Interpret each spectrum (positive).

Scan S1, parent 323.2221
91.054; 366 = C7H7+
105.070; 333 = C8H9+
119.086; 373 = C9H11+
121.101; 512 = C9H13+
133.101; 999 = C10H13+
135.117; 327 = C10H15+
147.117; 683 = C11H15+
213.164; 844 = C16H21+
231.175; 851 = C16H23O+
323.222; 487 = precursor
Annotation?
Composition C19H31O4+; not identified further. tR 9.3 min.

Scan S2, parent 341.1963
175.076; 331 = C11H11O2+
185.096; 411 = C13H13O+
199.112; 647
217.087; 318
217.122; 528
227.107; 860 = C15H15O2+
231.139; 357 = C15H19O2+
245.117; 999 = C15H17O3+
259.133; 585 = C16H19O3+
277.144; 601 = C16H21O4+
Best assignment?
C18H29O6+; most likely C18H28O6 as [M+H]+. No structure assigned. tR 9.4 min.

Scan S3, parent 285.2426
81.070; 222 = C6H9+
83.086; 99 = C6H11+
85.101; 258 = C6H13+
95.086; 443 = C7H11+
109.101; 226 = C8H13+
119.086; 97 = C9H11+
123.117; 99 = C9H15+
198.149; 102
225.128; 97
285.243; 999 = precursor
What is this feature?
Composition C17H33O3+; not identified further. tR 9.5 min.
Possible structures for C17H32O3 [M+H]+ (probability): 0.07 2-tetradecyloxirane-2-carboxylic acid, CCCCCCCCCCCCCCC1(C(=O)O)CO1; 0.04 oxiran-2-ylmethyl tetradecanoate, CCCCCCCCCCCCCC(=O)OCC1CO1; 0.89 other

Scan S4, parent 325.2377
79.054; 415 = C6H7+
81.070; 635 = C6H9+
93.070; 713 = C7H9+
95.086; 568 = C7H11+
107.086; 504 = C8H11+
121.101; 688 = C9H13+
135.117; 930 = C10H15+
149.133; 592 = C11H17+
215.180; 999 = C16H23+
233.190; 786 = C16H25O+
Best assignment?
Composition C19H33O4+; not identified further. tR 9.5 min.

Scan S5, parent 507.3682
81.070; 397 = C6H9+
123.117; 418 = C9H15+
131.086; 186 = C10H11+
147.081; 231 = C10H11O+
149.096; 184 = C10H13O+
173.096; 241 = C12H13O+
415.322; 224 = C27H43O3+
439.322; 236 = C29H43O3+
457.332; 337 = C29H45O4+
475.342; 999 = C29H47O5+
Identity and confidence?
Composition C30H51O6+; not identified further. tR 9.6 min.

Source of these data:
Source given for the study: environmental samples
Mass spectrometer: Q Exactive
Sample: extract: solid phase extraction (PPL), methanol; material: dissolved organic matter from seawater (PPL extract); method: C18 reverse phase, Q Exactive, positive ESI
Project: Lab ETNP 2017 and 2018
Tags: DOM, marine metabolomes
